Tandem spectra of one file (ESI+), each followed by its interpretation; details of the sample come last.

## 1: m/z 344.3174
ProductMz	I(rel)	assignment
123.1166	12.38	C9H15+
141.1273	27.95	C9H17O+
245.2255	15.25	C18H29+ (C2H13NO3 lost)
253.2603	14.04
281.2498	27.73	C18H33O2+ (C2H9NO lost)
299.2590	100.00	C18H35O3+ (C2H7N lost)
300.2675	17.90
327.2893	66.75	C20H39O3+ (NH3 lost)
328.2918	19.56
329.3038	9.39
Best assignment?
Ion C20H42NO3+, likely [M+NH4]+ of C20H38O3; structure open. Retention 10.6 min.
Ranked candidates for C20H38O3 [M+NH4]+: ethyl 10-oxooctadecanoate, CCCCCCCCC(=O)CCCCCCCCC(=O)OCC, p=0.15 | not listed, p=0.85

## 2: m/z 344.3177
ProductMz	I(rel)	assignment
83.0856	12.55	C6H11+
107.0867	9.92	C8H11+
109.1013	11.86	C8H13+
123.1176	11.18	C9H15+
141.1275	29.20	C9H17O+
281.2487	15.62	C18H33O2+ (C2H9NO lost)
299.2585	100.00	C18H35O3+ (C2H7N lost)
300.2630	32.28
327.2935	80.71
328.2920	14.60
What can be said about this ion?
Ion C20H42NO3+, likely [M+NH4]+ of C20H38O3; structure open. Likely class: Fatty Acyls. Retention 10.7 min.
Ranked candidates for C20H38O3 [M+NH4]+: ethyl 10-oxooctadecanoate, CCCCCCCCC(=O)CCCCCCCCC(=O)OCC, p=0.15 | not listed, p=0.85

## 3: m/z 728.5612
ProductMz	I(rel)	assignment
184.0754	100.00
339.2917	42.24	C21H39O3+
390.2774	11.85
585.5251	12.52	C39H69O3+
587.5401	7.84	C39H71O3+
591.5349	9.12	C38H71O4+
685.4313	12.95
725.5219	9.52
726.5367	13.53
728.5610	21.91	precursor
Annotation?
Composition C41H79NO7P+; not identified further. Retention 10.7 min.

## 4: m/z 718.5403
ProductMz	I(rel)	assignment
184.0745	100.00	C5H15NO4P+
185.0752	11.40
347.2659	8.22
577.5217	89.16	C37H69O4+
578.5227	44.56
715.5131	17.26
716.4749	6.42
716.5244	7.11
716.5681	10.15
718.5358	53.32	precursor
What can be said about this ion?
Composition C39H77NO8P+; not identified further. Likely class: Glycerophospholipids. Retention 10.9 min.

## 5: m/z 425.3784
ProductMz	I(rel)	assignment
95.0857	21.17	C7H11+
109.1006	15.50	C8H13+
123.1170	7.95	C9H15+
135.1167	10.39	C10H15+
149.1340	12.38	C11H17+
163.1490	8.48	C12H19+
229.1976	8.56	C17H25+
407.3716	24.45	C30H47+ (H2O lost)
408.3661	8.48
425.3800	100.00	precursor
What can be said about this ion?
Composition C30H49O+; not identified further. Retention 10.9 min.

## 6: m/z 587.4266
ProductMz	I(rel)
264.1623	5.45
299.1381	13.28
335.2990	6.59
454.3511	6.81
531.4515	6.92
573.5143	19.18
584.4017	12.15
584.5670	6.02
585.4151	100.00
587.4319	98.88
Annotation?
Unassigned. Retention 11.0 min.

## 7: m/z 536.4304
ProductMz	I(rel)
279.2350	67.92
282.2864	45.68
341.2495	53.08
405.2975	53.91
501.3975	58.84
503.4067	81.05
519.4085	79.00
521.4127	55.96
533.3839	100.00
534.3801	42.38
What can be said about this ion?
No annotation. Retention 11.0 min.

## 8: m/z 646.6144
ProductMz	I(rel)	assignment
252.2616	11.78
262.2568	23.86
264.2704	100.00	C18H34N+
265.2718	13.43
282.2798	24.79	C18H36NO+
628.6100	58.15
629.5978	17.57
643.4518	17.04
643.4852	24.17
644.5187	35.84
What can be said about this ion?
Level 3: Cer 18:1;O2/24:2 | C42H79NO3 | [M+H]+. Double-bond positions are not determined. Retention 11.0 min.

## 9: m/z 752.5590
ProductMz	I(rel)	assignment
184.0750	65.58
361.2749	66.99	C23H37O3+
362.2759	22.74
389.3066	16.31	C25H41O3+
392.2934	32.74
611.5387	31.03	C41H71O3+
612.5457	14.83	C37H75NO3P+
613.5517	24.50
750.5535	15.61
752.5582	100.00
Which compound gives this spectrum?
Composition C43H79NO7P+; not identified further. Retention 11.1 min.

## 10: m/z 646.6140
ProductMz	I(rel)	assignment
252.2659	6.93
262.2544	28.22	C18H32N+
264.2692	100.00	C18H34N+
265.2711	6.79
282.2791	13.87	C18H36NO+
628.5986	77.39
629.6080	27.03	C42H79NO2+•
630.6149	5.46
643.4879	21.98
644.5143	30.81
What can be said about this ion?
Fragments are those of a ceramide. Mass fits Cer 18:1;O2/24:2, C42H79NO3, as [M+H]+. Retention 11.1 min.

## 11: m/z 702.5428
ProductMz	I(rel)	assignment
184.0741	31.01	C5H15NO4P+
279.2697	10.49	C19H35O+
313.2736	28.37	C19H37O3+
339.2906	100.00	C21H39O3+
340.2935	20.52
364.2616	33.91	C18H39NO4P+
561.5257	28.42	C37H69O3+
562.5280	12.48
700.5345	11.45
702.5425	69.97	precursor
Which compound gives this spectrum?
Composition C39H77NO7P+; not identified further. Retention 11.2 min.

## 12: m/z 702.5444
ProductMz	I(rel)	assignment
184.0733	28.83	C5H15NO4P+
313.2753	30.86	C19H37O3+
339.2915	100.00	C21H39O3+
340.2951	19.45
364.2630	43.02
561.5250	46.48	C37H69O3+
562.5300	16.65
563.5088	11.42	C36H67O4+
700.5210	13.70
702.5428	72.27	precursor
What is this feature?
Composition C39H77NO7P+; not identified further. Retention 11.2 min.

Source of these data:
Source: Mus musculus
Mass spectrometer: maXis
Preparation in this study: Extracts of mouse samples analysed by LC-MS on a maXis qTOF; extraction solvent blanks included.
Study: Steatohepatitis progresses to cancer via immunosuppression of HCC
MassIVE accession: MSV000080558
